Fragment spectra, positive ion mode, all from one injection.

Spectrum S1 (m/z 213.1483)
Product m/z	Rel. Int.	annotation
55.0547	11.19	C4H7+ (C8H14O3 lost)
57.0703	11.40	C4H9+ (C8H12O3 lost)
67.0545	24.30	C5H7+ (C7H14O3 lost)
69.0702	27.25	C5H9+ (C7H12O3 lost)
71.0858	36.94	C5H11+ (C7H10O3 lost)
79.0544	29.47	C6H7+ (C6H14O3 lost)
81.0700	43.60	C6H9+ (C6H12O3 lost)
83.0493	11.34	C5H7O+ (C7H14O2 lost)
83.0856	11.44	C6H11+ (C6H10O3 lost)
85.0285	12.62	C4H5O2+ (C8H16O lost)
85.1013	24.39	C6H13+ (C6H8O3 lost)
91.0541	15.62	C7H7+ (C5H14O3 lost)
93.0698	70.61	C7H9+ (C5H12O3 lost)
95.0491	12.27	C6H7O+ (C6H14O2 lost)
95.0855	100.00	C7H11+ (C5H10O3 lost)
97.0648	23.16	C6H9O+ (C6H12O2 lost)
99.0803	31.40	C6H11O+ (C6H10O2 lost)
107.0855	41.60	C8H11+ (C4H10O3 lost)
113.0596	10.74	C6H9O2+ (C6H12O lost)
113.0961	40.62	C7H13O+ (C5H8O2 lost)
121.0647	11.13
121.1011	24.84	C9H13+ (C3H8O3 lost)
131.0856	20.28	C10H11+ (C2H10O3 lost)
133.1012	18.23	C10H13+ (C2H8O3 lost)
135.0803	12.76	C9H11O+ (C3H10O2 lost)
135.1167	67.24	C10H15+ (C2H6O3 lost)
149.0962	22.84	C10H13O+ (C2H8O2 lost)
149.1325	50.10	C11H17+ (CH2O2 + H2O lost)
151.1117	25.71	C10H15O+ (C2H6O2 lost)
153.1272	24.10	C10H17O+ (C2H4O2 lost)
159.0808	10.15
159.1167	20.24	C12H15+ (3 H2O lost)
167.1179	14.71
177.0909	17.76
177.1275	32.57	C12H17O+ (2 H2O lost)
195.1378	30.05	C12H19O2+ (H2O lost)
-> Ion formula C12H21O3+; adduct and structure open. (p = 1.00). Eluted at 3.1 min.

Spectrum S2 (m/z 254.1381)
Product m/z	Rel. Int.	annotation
55.0183	3.16
55.0547	14.48	C4H7+ (C9H13NO4 lost)
67.0545	2.50
69.0338	4.04	C4H5O+ (C9H15NO3 lost)
69.0701	3.05
79.0544	2.68
81.0699	4.11	C6H9+ (C7H11NO4 lost)
83.0604	7.03
83.0856	5.71	C6H11+ (C7H9NO4 lost)
84.0444	39.23	C4H6NO+ (C9H14O3 lost)
91.0541	2.17
97.1011	23.21	C7H13+ (C6H7NO4 lost)
101.0707	3.06
102.0548	10.42	C4H8NO2+ (C9H12O2 lost)
107.0855	3.72
114.0660	3.03
119.0855	2.78
125.0960	52.39	C8H13O+ (C5H7NO3 lost)
126.0994	2.84
130.0498	100.00	C5H8NO3+ (C8H12O lost)
131.0534	2.29
133.1009	2.15
135.0802	2.71
142.1226	17.60	C8H16NO+ (C5H4O3 lost)
143.1261	2.20
163.0751	2.11
180.1381	10.52	C11H18NO+ (C2H2O3 lost)
208.1322	2.54
217.1221	2.43
219.1380	2.46
226.1437	2.89
254.1381	7.40	C13H20NO4+ precursor
-> Ion formula C13H20NO4+; adduct and structure open. Class: Carboxylic acids and derivatives. (p = 0.99). Eluted at 3.2 min.

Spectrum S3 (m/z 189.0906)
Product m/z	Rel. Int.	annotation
55.0182	4.61	C3H3O+ (C9H10O lost)
55.0550	2.99
67.0544	3.42
69.0701	7.91	C5H9+ (C7H4O2 lost)
76.0395	8.37
81.0702	2.57
83.0859	3.13
91.0542	8.03	C7H7+ (C5H6O2 lost)
93.0696	4.79	C7H9+ (C5H4O2 lost)
95.0494	2.47
95.0855	18.15
97.0648	2.85
105.0698	11.68	C8H9+ (C4H4O2 lost)
107.0491	4.05	C7H7O+ (C5H6O lost)
107.0852	4.03	C8H11+ (C4H2O2 lost)
111.1169	2.64
117.0695	6.12	C9H9+ (C3H4O2 lost)
119.0855	9.12	C9H11+ (C3H2O2 lost)
125.0962	2.92
128.0621	4.38
129.0697	12.01	C10H9+ (C2H4O2 lost)
130.0498	3.78
133.0645	3.49
133.1011	11.41	C10H13+ (C2O2 lost)
135.1170	2.62
143.0855	20.08	C11H11+ (CH2O2 lost)
145.0647	4.76	C10H9O+ (C2H4O lost)
145.1013	2.83
147.0253	3.20
147.0803	49.46	C10H11O+ (C2H2O lost)
153.0911	2.59
153.1272	3.75
161.0960	100.00	C11H13O+ (CO lost)
162.1001	4.25
171.0804	8.06	C12H11O+ (H2O lost)
189.0907	63.87	C12H13O2+ precursor
-> Ion formula C12H13O2+; adduct and structure open. (p = 1.00). Eluted at 3.1 min.

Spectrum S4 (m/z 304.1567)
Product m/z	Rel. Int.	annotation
67.0545	7.51	C5H7+
79.0543	7.25	C6H7+
81.0700	9.23	C6H9+
91.0541	5.96	C7H7+
93.0699	5.84	C7H9+
97.0647	8.54	C6H9O+
107.0490	19.48	C7H7O+ (C7H19NO3S lost)
107.0855	5.34	C8H11+ (C6H15NO4S lost)
119.0854	13.40	C9H11+ (C5H15NO4S lost)
121.1011	23.60	C9H13+ (C5H13NO4S lost)
125.0596	6.55	C7H9O2+ (C7H17NO2S lost)
131.0854	27.05	C10H11+ (C4H15NO4S lost)
135.1167	15.88	C10H15+ (C4H11NO4S lost)
145.1011	58.50	C11H13+ (C3H13NO4S lost)
147.0801	6.21	C10H11O+ (C4H15NO3S lost)
149.0961	23.03	C10H13O+ (C4H13NO3S lost)
155.0853	6.06	C12H11+ (C2H15NO4S lost)
161.0957	5.00	C11H13O+ (C3H13NO3S lost)
163.1116	48.80	C11H15O+ (C3H11NO3S lost)
173.0960	27.39	C12H13O+ (C2H13NO3S lost)
180.1015	11.64	C10H14NO2+ (C4H12O2S lost)
181.0681	7.09
181.1218	12.83	C11H17O2+ (C3H9NO2S lost)
189.0909	6.52	C12H13O2+ (C2H13NO2S lost)
191.1065	100.00	C12H15O2+ (C2H11NO2S lost)
192.1099	5.10
207.1014	5.65	C12H15O3+ (C2H11NOS lost)
209.1171	79.05	C12H17O3+ (C2H9NOS lost)
210.1206	5.11
223.0787	12.30	C12H15O2S+ (C2H11NO2 lost)
227.1278	45.31	C12H19O4+ (C2H7NS lost)
241.0889	7.70	C12H17O3S+ (C2H9NO lost)
259.0990	5.32	C12H19O4S+ (C2H7N lost)
269.1186	4.94
287.1303	40.04	C14H23O4S+ (NH3 lost)
304.1570	11.56	C14H26NO4S+ precursor
-> Level 4: C14H26NO4S+. Eluted at 3.2 min.

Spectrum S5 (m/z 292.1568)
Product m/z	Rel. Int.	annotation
61.0400	17.03
67.0544	11.11	C5H7+
71.0493	9.74	C4H7O+
81.0699	16.19	C6H9+
83.0855	10.08	C6H11+
84.0441	13.04
91.0541	17.43	C7H7+
93.0700	13.13	C7H9+ (C6H17NO4S lost)
95.0854	14.32	C7H11+ (C6H15NO4S lost)
97.0645	10.23	C6H9O+ (C7H17NO3S lost)
99.0438	10.40	C5H7O2+ (C8H19NO2S lost)
105.0699	13.23	C8H9+ (C5H17NO4S lost)
107.0853	24.83	C8H11+ (C5H15NO4S lost)
109.1012	22.60	C8H13+ (C5H13NO4S lost)
117.0699	17.81	C9H9+ (C4H17NO4S lost)
119.0852	10.59	C9H11+ (C4H15NO4S lost)
120.0803	20.98
123.1166	10.88	C9H15+ (C4H11NO4S lost)
130.0498	44.73
131.0852	11.38	C10H11+ (C3H15NO4S lost)
133.1011	98.73	C10H13+ (C3H13NO4S lost)
151.0482	13.20
151.1116	80.57	C10H15O+ (C3H11NO3S lost)
152.0313	11.87
161.0959	24.62	C11H13O+ (C2H13NO3S lost)
169.1217	22.47	C10H17O2+ (C3H9NO2S lost)
173.1322	12.43
179.1065	46.61	C11H15O2+ (C2H11NO2S lost)
197.1169	21.86	C11H17O3+ (C2H9NOS lost)
211.1322	18.41	C12H19O3+ (CH7NOS lost)
215.1084	9.88
215.1275	73.73	C11H19O4+ (C2H7NS lost)
229.0895	24.87	C11H17O3S+ (C2H9NO lost)
275.1303	100.00	C13H23O4S+ (NH3 lost)
276.1211	11.88
292.1555	24.49	C13H26NO4S+ precursor
-> Tentative composition C13H26NO4S+. (p = 0.81). Eluted at 3.1 min.

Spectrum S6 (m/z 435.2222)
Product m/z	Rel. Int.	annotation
61.0401	15.34
81.0700	19.31	C6H9+
93.0699	15.84	C7H9+
95.0854	17.55	C7H11+
105.0696	12.16	C8H9+
107.0854	16.60	C8H11+
109.1009	12.62	C8H13+
114.0662	12.83
119.0856	16.65	C9H11+
121.1011	30.32	C9H13+
131.0855	22.57	C10H11+
133.1012	11.38	C10H13+
135.0803	9.21	C9H11O+
135.1163	21.72	C10H15+
139.0751	8.45	C8H11O2+
145.1010	29.74	C11H13+
147.1167	21.79	C11H15+
161.1324	9.89	C12H17+
163.1118	32.45	C11H15O+
163.1482	20.34	C12H19+
181.1222	42.82	C11H17O2+
187.1481	100.00	C14H19+
188.1512	8.38
189.0540	13.15	C11H9O3+
191.1068	12.98	C12H15O2+
199.1327	11.24	C11H19O3+
205.1587	73.00	C14H21O+
209.1165	14.55	C12H17O3+
222.1577	9.04
223.1693	66.65	C14H23O2+
241.1801	21.81	C14H25O3+ (C6H10O7 lost)
258.1107	11.95	C12H18O6+•
259.1450	15.09
274.1429	27.93
315.1324	9.34
319.2370	8.32
-> Ion C20H35O10+, likely [M+H]+ of C20H34O10; structure open. (p = 0.92). Eluted at 3.2 min.

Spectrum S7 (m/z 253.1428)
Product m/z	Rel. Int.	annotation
57.0339	15.60	C3H5O+ (C11H16O3 lost)
79.0544	14.22	C6H7+ (C8H14O4 lost)
81.0700	25.39	C6H9+ (C8H12O4 lost)
91.0542	16.76	C7H7+ (C7H14O4 lost)
93.0698	23.44	C7H9+ (C7H12O4 lost)
95.0855	15.30	C7H11+ (C7H10O4 lost)
105.0697	22.24	C8H9+ (C6H12O4 lost)
107.0854	35.50	C8H11+ (C6H10O4 lost)
109.0647	15.32	C7H9O+ (C7H12O3 lost)
114.0661	47.02
117.0697	23.86	C9H9+ (C5H12O4 lost)
119.0855	33.08	C9H11+ (C5H10O4 lost)
125.0960	21.14	C8H13O+ (C6H8O3 lost)
131.0855	14.60	C10H11+ (C4H10O4 lost)
133.0646	15.06	C9H9O+ (C5H12O3 lost)
133.1010	34.89	C10H13+ (C4H8O4 lost)
135.0803	45.21	C9H11O+ (C5H10O3 lost)
137.0596	21.33	C8H9O2+ (C6H12O2 lost)
143.0853	14.40	C11H11+ (C3H10O4 lost)
145.1010	13.66	C11H13+ (C3H8O4 lost)
147.1167	36.11	C11H15+ (C3H6O4 lost)
151.0752	31.71	C9H11O2+ (C5H10O2 lost)
157.1011	20.04	C12H13+ (C2H8O4 lost)
161.0960	20.17	C11H13O+ (C3H8O3 lost)
161.1323	17.19	C12H17+ (C2H4O4 lost)
163.0753	46.61	C10H11O2+ (C4H10O2 lost)
171.1165	36.89	C13H15+ (CH6O4 lost)
175.1115	32.67	C12H15O+ (C2H6O3 lost)
189.1272	76.76	C13H17O+ (CH2O2 + H2O lost)
193.1221	46.92	C12H17O2+ (C2H4O2 lost)
199.1116	21.06	C14H15O+ (3 H2O lost)
207.1377	70.36	C13H19O2+ (CH2O2 lost)
217.1223	90.77	C14H17O2+ (2 H2O lost)
225.1484	20.94	C13H21O3+ (CO lost)
235.1326	100.00	C14H19O3+ (H2O lost)
253.1417	42.50	C14H21O4+ precursor
-> Ion formula C14H21O4+; adduct and structure open. (p = 1.00). Eluted at 3.2 min.

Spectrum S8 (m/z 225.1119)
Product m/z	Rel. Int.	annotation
67.0545	9.05	C5H7+ (C7H10O4 lost)
69.0702	5.37	C5H9+ (C7H8O4 lost)
79.0543	13.87	C6H7+ (C6H10O4 lost)
81.0335	8.48	C5H5O+ (C7H12O3 lost)
81.0700	5.85	C6H9+ (C6H8O4 lost)
83.0491	5.89	C5H7O+ (C7H10O3 lost)
84.0444	7.82
91.0541	22.19	C7H7+ (C5H10O4 lost)
93.0698	8.57	C7H9+ (C5H8O4 lost)
95.0490	11.49	C6H7O+ (C6H10O3 lost)
99.0440	9.66	C5H7O2+ (C7H10O2 lost)
105.0698	11.77	C8H9+ (C4H8O4 lost)
107.0490	37.28	C7H7O+ (C5H10O3 lost)
109.0284	14.88	C6H5O2+ (C6H12O2 lost)
111.0439	5.93	C6H7O2+ (C6H10O2 lost)
117.0699	9.39	C9H9+ (C3H8O4 lost)
119.0855	48.36	C9H11+ (C3H6O4 lost)
121.1013	5.51	C9H13+ (C3H4O4 lost)
125.0597	42.53	C7H9O2+ (C5H8O2 lost)
129.0546	5.87	C6H9O3+ (C6H8O lost)
129.0698	6.57	C10H9+ (C2H8O4 lost)
133.1011	25.90	C10H13+ (C2H4O4 lost)
137.0960	12.67	C9H13O+ (C3H4O3 lost)
143.0855	14.04	C11H11+ (CH6O4 lost)
147.0803	43.21	C10H11O+ (C2H6O3 lost)
161.0961	100.00	C11H13O+ (CH2O2 + H2O lost)
163.0754	8.50	C10H11O2+ (C2H6O2 lost)
165.0910	29.61	C10H13O2+ (C2H4O2 lost)
171.0803	15.84	C12H11O+ (3 H2O lost)
179.1063	24.21	C11H15O2+ (CH2O2 lost)
180.1380	6.60
181.0862	5.51	C10H13O3+ (C2H4O lost)
183.1015	5.75	C10H15O3+ (C2H2O lost)
189.0908	82.76	C12H13O2+ (2 H2O lost)
207.1014	30.49	C12H15O3+ (H2O lost)
225.1119	20.59	C12H17O4+ precursor
-> Ion formula C12H17O4+; adduct and structure open. (p = 1.00). Eluted at 3.2 min.

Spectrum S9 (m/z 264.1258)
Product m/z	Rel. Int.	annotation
55.0183	4.96	C3H3O+
55.0547	17.29	C4H7+
67.0545	5.39	C5H7+ (C6H15NO4S lost)
69.0338	5.23	C4H5O+ (C7H17NO3S lost)
69.0701	4.12	C5H9+ (C6H13NO4S lost)
76.0216	2.31
79.0543	4.25	C6H7+ (C5H15NO4S lost)
81.0699	7.46	C6H9+ (C5H13NO4S lost)
83.0856	21.31	C6H11+ (C5H11NO4S lost)
97.1011	71.00	C7H13+ (C4H9NO4S lost)
98.1042	2.42
105.0006	2.36
107.0855	10.72	C8H11+ (C3H11NO4S lost)
115.0575	19.86	C6H11S+ (C5H11NO4 lost)
125.0960	100.00	C8H13O+ (C3H9NO3S lost)
126.0993	3.89
129.0738	2.62
130.0497	2.10
143.1066	28.71	C8H15O2+ (C3H7NO2S lost)
157.0679	3.45
163.0026	3.49
218.1206	4.28	C10H20NO2S+ (CH2O2 lost)
246.0767	2.47
246.1149	3.74
247.0996	35.47	C11H19O4S+ (NH3 lost)
248.1024	2.13
264.1254	8.04	C11H22NO4S+ precursor
-> Ion formula C11H22NO4S+; adduct and structure open. Class: Carboxylic acids and derivatives. (p = 1.00). Eluted at 3.1 min.

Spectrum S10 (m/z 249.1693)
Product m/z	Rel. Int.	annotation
55.0547	8.84	C4H7+ (C8H18O5 lost)
57.0703	6.27	C4H9+ (C8H16O5 lost)
67.0545	12.46	C5H7+ (C7H18O5 lost)
69.0702	9.88	C5H9+ (C7H16O5 lost)
71.0858	17.35	C5H11+ (C7H14O5 lost)
79.0543	13.75	C6H7+ (C6H18O5 lost)
81.0700	23.63	C6H9+ (C6H16O5 lost)
83.0491	5.58	C5H7O+ (C7H18O4 lost)
85.0284	15.15	C4H5O2+ (C8H20O3 lost)
85.1012	31.20	C6H13+ (C6H12O5 lost)
93.0698	38.31	C7H9+ (C5H16O5 lost)
95.0855	100.00	C7H11+ (C5H14O5 lost)
97.0647	9.14	C6H9O+ (C6H16O4 lost)
99.0804	16.69	C6H11O+ (C6H14O4 lost)
101.0596	6.84	C5H9O2+ (C7H16O3 lost)
107.0855	14.40	C8H11+ (C4H14O5 lost)
113.0596	5.25	C6H9O2+ (C6H16O3 lost)
113.0960	86.04	C7H13O+ (C5H12O4 lost)
119.0854	5.85	C9H11+ (C3H14O5 lost)
121.0647	10.30	C8H9O+ (C4H16O4 lost)
121.1012	7.78	C9H13+ (C3H12O5 lost)
129.0545	5.77	C6H9O3+ (C6H16O2 lost)
133.1011	14.36	C10H13+ (C2H12O5 lost)
135.0805	9.10	C9H11O+ (C3H14O4 lost)
135.1167	70.95	C10H15+ (C2H10O5 lost)
139.0754	5.63
149.1324	32.54	C11H17+ (CH8O5 lost)
151.1118	21.97	C10H15O+ (C2H10O4 lost)
153.0910	5.42	C9H13O2+ (C3H12O3 lost)
153.1275	5.72	C10H17O+ (C2H8O4 lost)
159.1168	18.81	C12H15+ (H10O5 lost)
167.1428	7.59	C11H19O+ (CH6O4 lost)
175.0390	10.84
177.1273	45.14	C12H17O+ (H8O4 lost)
195.1379	48.00	C12H19O2+ (3 H2O lost)
213.1482	11.30	C12H21O3+ (2 H2O lost)
-> Ion C12H25O5+, likely [M+H]+ of C12H24O5; structure open. (p = 1.00). Eluted at 3.1 min.

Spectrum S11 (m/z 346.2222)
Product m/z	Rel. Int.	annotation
60.0811	22.84	C3H10N+
67.0545	3.18
69.0702	6.13	C5H9+
79.0543	3.88	C6H7+
81.0699	9.38	C6H9+
85.0284	79.54	C4H5O2+
86.0318	2.83
93.0699	6.84	C7H9+
95.0854	5.92	C7H11+
97.0648	3.14
97.1011	4.40	C7H13+
102.0914	3.13
105.0699	2.96
107.0854	14.48	C8H11+
109.1010	3.44	C8H13+
111.1165	3.25	C8H15+
121.1011	15.03	C9H13+
123.1166	4.06	C9H15+
126.0219	2.91
133.1008	3.34	C10H13+
135.1167	9.85	C10H15+
139.1116	45.14	C9H15O+
141.0181	4.44	C6H5O4+
144.1018	7.42	C7H14NO2+
149.0961	10.58	C10H13O+ (C7H19NO5 lost)
153.1273	6.39	C10H17O+ (C7H15NO5 lost)
157.1221	9.77	C9H17O2+ (C8H15NO4 lost)
167.1066	14.18	C10H15O2+ (C7H17NO4 lost)
171.1017	6.59	C9H15O3+ (C8H17NO3 lost)
185.1171	15.89	C10H17O3+ (C7H15NO3 lost)
203.1274	39.18	C10H19O4+ (C7H13NO2 lost)
233.1165	3.56	C14H17O3+ (C3H15NO3 lost)
241.1438	9.98	C13H21O4+ (C4H11NO2 lost)
269.1372	4.39	C14H21O5+ (C3H11NO lost)
287.1480	17.40	C14H23O6+ (C3H9N lost)
346.2224	100.00	C17H32NO6+ precursor
-> Level 3: CAR 10:1;O2 | C17H31NO6 | [M+H]+. Eluted at 3.1 min.

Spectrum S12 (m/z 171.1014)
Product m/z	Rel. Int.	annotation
55.0183	8.94	C3H3O+ (C6H12O2 lost)
55.0547	100.00	C4H7+ (C5H8O3 lost)
56.0581	2.28
59.0496	2.58
67.0545	15.38	C5H7+ (C4H8O3 lost)
69.0337	8.61	C4H5O+ (C5H10O2 lost)
69.0701	22.57	C5H9+ (C4H6O3 lost)
72.0446	2.54
79.0543	18.96	C6H7+ (C3H8O3 lost)
81.0700	19.49	C6H9+ (C3H6O3 lost)
83.0492	5.34	C5H7O+ (C4H8O2 lost)
83.0856	59.18	C6H11+ (C3H4O3 lost)
89.0710	3.04
91.0542	2.11
93.0698	7.43	C7H9+ (C2H6O3 lost)
95.0127	3.33
95.0854	2.82
97.0649	2.70
97.1011	89.60	C7H13+ (C2H2O3 lost)
98.1043	2.62
100.0756	6.27
101.0960	2.54
107.0854	23.19	C8H11+ (CH2O2 + H2O lost)
111.0803	3.56
125.0960	21.57	C8H13O+ (CH2O2 lost)
135.0802	3.17
135.1167	4.26
153.1274	2.81
-> Ion formula C9H15O3+; adduct and structure open. Class: Lactones. (p = 1.00). Eluted at 3.2 min.

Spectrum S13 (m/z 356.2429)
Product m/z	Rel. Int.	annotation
60.0812	12.24	C3H10N+
79.0544	1.48
81.0700	5.05	C6H9+
83.0493	1.58
84.0808	1.95
85.0284	55.86	C4H5O2+
86.0318	1.88
91.0541	1.99
93.0699	3.23	C7H9+
95.0853	2.40	C7H11+
103.0390	1.33
107.0854	2.90	C8H11+
114.0663	2.27
119.0853	1.55
131.0854	3.21	C10H11+
133.1010	4.00	C10H13+
135.0804	1.32
135.1167	12.85	C10H15+
144.1019	3.41	C7H14NO2+
145.0650	1.38
149.0956	2.17
149.1323	4.13	C11H17+
157.0493	2.12
159.1167	7.24	C12H15+ (C7H19NO5 lost)
163.0757	1.36
163.1119	1.19
177.0926	1.96
177.1273	19.20	C12H17O+ (C7H17NO4 lost)
180.1022	1.71
181.0853	1.29
181.1336	1.21
195.1378	1.72
255.0536	2.68
273.0648	1.17
279.1587	9.77	C16H23O4+ (C3H11NO lost)
356.2433	100.00	C19H34NO5+ precursor
-> Level 3: CAR 12:2;O | C19H33NO5 | [M+H]+. Eluted at 3.1 min.

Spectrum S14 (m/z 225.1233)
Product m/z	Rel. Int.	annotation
68.0496	3.94
79.0544	3.74
80.0496	5.32	C5H6N+ (C6H11NO3 lost)
81.0336	3.73
81.0701	4.03	C6H9+ (C5H8N2O3 lost)
91.0540	5.82	C7H7+ (C4H10N2O3 lost)
93.0698	5.17	C7H9+ (C4H8N2O3 lost)
95.0490	6.12	C6H7O+ (C5H10N2O2 lost)
105.0698	4.74	C8H9+ (C3H8N2O3 lost)
107.0489	5.87	C7H7O+ (C4H10N2O2 lost)
111.0552	4.49	C5H7N2O+ (C6H10O2 lost)
119.0854	12.43	C9H11+ (C2H6N2O3 lost)
121.0647	4.46	C8H9O+ (C3H8N2O2 lost)
125.0710	6.46	C6H9N2O+ (C5H8O2 lost)
127.0390	5.06	C6H7O3+ (C5H10N2 lost)
133.1010	9.25	C10H13+ (CH4N2O3 lost)
136.1120	79.64	C9H14N+ (C2H3NO3 lost)
137.0960	7.96	C9H13O+ (C2H4N2O2 lost)
137.1152	3.71
147.0802	9.69	C10H11O+ (CH6N2O2 lost)
147.1164	3.74
161.0962	16.53
162.0909	7.37	C10H12NO+ (CH5NO2 lost)
165.0910	13.04	C10H13O2+ (CH4N2O lost)
179.1061	8.37
179.1182	12.52	C10H15N2O+ (CH2O2 lost)
180.1004	4.44
181.1336	4.00	C10H17N2O+ (CO2 lost)
182.1174	100.00	C10H16NO2+ (HNCO lost)
183.1206	5.07
184.0966	5.62	C9H14NO3+ (C2H3N lost)
189.0907	13.32
207.1002	10.85
207.1356	4.16
208.0961	6.82	C11H14NO3+ (NH3 lost)
225.1250	26.39	C11H17N2O3+ precursor
-> Ion C11H17N2O3+, likely [M+H]+ of C11H16N2O3; structure open. (p = 0.90). Eluted at 3.1 min.

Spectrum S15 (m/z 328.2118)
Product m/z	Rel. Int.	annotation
60.0812	16.16	C3H10N+
67.0545	1.84
79.0544	8.09	C6H7+
81.0700	35.47	C6H9+
85.0284	27.98	C4H5O2+
93.0699	3.14
95.0855	2.04
97.1011	2.52
107.0854	25.93	C8H11+
121.1011	2.75
123.0803	14.51	C8H11O+
123.1166	2.46
124.0836	2.21
125.0960	87.84	C8H13O+
126.0993	3.52
143.0943	2.69
144.1019	4.32	C7H14NO2+ (C10H16O3 lost)
145.0494	4.94	C6H9O4+ (C11H21NO lost)
149.0961	2.83
167.1066	4.46	C10H15O2+ (C7H15NO3 lost)
185.1171	2.87
202.1070	3.04
269.1378	6.00	C14H21O5+ (C3H9N lost)
328.2114	100.00	C17H30NO5+ precursor
-> Ion formula C17H30NO5+; adduct and structure open. (p = 0.98). Eluted at 3.1 min.

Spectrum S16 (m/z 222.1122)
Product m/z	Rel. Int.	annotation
58.0656	94.82	C3H8N+ (C9H8O3 lost)
61.0401	7.42
67.0545	6.65	C5H7+ (C7H9NO3 lost)
79.0545	6.26	C6H7+ (C6H9NO3 lost)
81.0700	8.52	C6H9+ (C6H7NO3 lost)
91.0542	100.00	C7H7+ (C5H9NO3 lost)
93.0698	11.53	C7H9+ (C5H7NO3 lost)
95.0856	8.64	C7H11+ (C5H5NO3 lost)
104.0705	97.95	C4H10NO2+ (C8H6O lost)
105.0334	7.92	C7H5O+ (C5H11NO2 lost)
105.0694	13.76	C8H9+ (C4H7NO3 lost)
107.0853	9.41	C8H11+ (C4H5NO3 lost)
117.0697	9.21	C9H9+ (C3H7NO3 lost)
119.0855	10.51	C9H11+ (C3H5NO3 lost)
121.0646	10.07	C8H9O+ (C4H7NO2 lost)
121.1011	5.41	C9H13+ (C3H3NO3 lost)
131.0855	8.75	C10H11+ (C2H5NO3 lost)
133.1008	8.87	C10H13+ (C2H3NO3 lost)
135.0803	5.45	C9H11O+ (C3H5NO2 lost)
145.1012	5.17	C11H13+ (CH3NO3 lost)
147.1169	5.67	C11H15+ (CHNO3 lost)
159.0803	16.05	C11H11O+ (CH5NO2 lost)
159.1168	7.68
161.0965	7.23	C11H13O+ (CH3NO2 lost)
161.1327	18.62
163.0027	6.34
163.0751	6.68	C10H11O2+ (C2H5NO lost)
175.1115	6.52
175.1481	6.78
176.1063	12.14	C11H14NO+ (CH2O2 lost)
177.0910	7.42	C11H13O2+ (CH3NO lost)
181.0719	18.10
185.1330	7.26
194.0922	15.84
203.1428	9.13
222.1127	11.99	C12H16NO3+ precursor
-> Ion C12H16NO3+, likely [M+H]+ of C12H15NO3; structure open. Class: Carboxylic acids and derivatives. (p = 0.97). Eluted at 3.1 min.

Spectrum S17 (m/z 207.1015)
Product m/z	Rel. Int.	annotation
55.0183	3.41	C3H3O+ (C9H12O2 lost)
55.0546	4.00
61.0401	3.88
67.0545	2.27
79.0543	2.57	C6H7+ (C6H8O3 lost)
91.0541	9.13	C7H7+ (C5H8O3 lost)
93.0700	2.58	C7H9+ (C5H6O3 lost)
97.1012	2.05
105.0698	10.46	C8H9+ (C4H6O3 lost)
107.0490	3.49	C7H7O+ (C5H8O2 lost)
107.0855	2.03	C8H11+ (C4H4O3 lost)
117.0697	4.36	C9H9+ (C3H6O3 lost)
119.0855	14.99	C9H11+ (C3H4O3 lost)
125.0960	2.57
129.0697	5.85	C10H9+ (C2H6O3 lost)
131.0489	3.96	C9H7O+ (C3H8O2 lost)
133.0646	2.41	C9H9O+ (C3H6O2 lost)
133.1010	8.25	C10H13+ (C2H2O3 lost)
137.0961	2.26
143.0855	8.97	C11H11+ (CH2O2 + H2O lost)
145.0644	2.62	C10H9O+ (C2H6O2 lost)
147.0804	100.00	C10H11O+ (C2H4O2 lost)
147.1167	7.32
148.0851	3.20
161.0960	59.96	C11H13O+ (CH2O2 lost)
162.1009	2.18
165.0911	3.75
171.0805	4.74
179.1064	2.97
189.0908	46.02	C12H13O2+ (H2O lost)
203.0333	2.39
207.1010	35.96	C12H15O3+ precursor
-> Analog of 7,8-dihydroxy-3,5,7-trimethyl-8H-isochromen-6-one (CC1=CC2=C(C)C(=O)C(C)(O)C(O)C2=CO1); mass difference -15.9949, -O. Likely C12H14O3, observed as [M+H]+. The scaffold is a hypothesis. Eluted at 3.1 min.

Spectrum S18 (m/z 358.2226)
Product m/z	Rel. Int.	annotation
60.0812	26.73	C3H10N+
67.0545	4.32	C5H7+
81.0700	5.59	C6H9+
85.0285	100.00	C4H5O2+
86.0965	2.20
91.0542	7.11	C7H7+
93.0699	4.83	C7H9+
95.0856	2.77
105.0699	4.56	C8H9+
107.0855	5.63	C8H11+
109.1012	11.05	C8H13+
114.0662	2.12
119.0855	11.90	C9H11+
123.1168	6.68	C9H15+
133.1011	39.11	C10H13+
135.1167	4.46	C10H15+
137.0962	4.09	C9H13O+
143.0949	2.41
144.1019	6.86	C7H14NO2+
151.1118	29.83	C10H15O+
161.0962	10.35	C11H13O+ (C7H19NO5 lost)
169.1225	2.25
179.1066	17.24	C11H15O2+ (C7H17NO4 lost)
182.1176	2.31
197.1173	2.67
215.1276	2.31
253.1433	13.09	C14H21O4+ (C4H11NO2 lost)
281.1375	2.34
299.1483	6.43	C15H23O6+ (C3H9N lost)
358.2226	90.28	C18H32NO6+ precursor
-> CAR 11:2;O2, C18H31NO6, [M+H]+; acylcarnitine by its class-specific fragments. Eluted at 3.2 min.

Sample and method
Source: Homo sapiens
Acquired on: Q Exactive
Method: C18 RP-UHPLC, positive mode, Q Exactive
Material: urine
Title: IIN - Seed Urine Data
Repository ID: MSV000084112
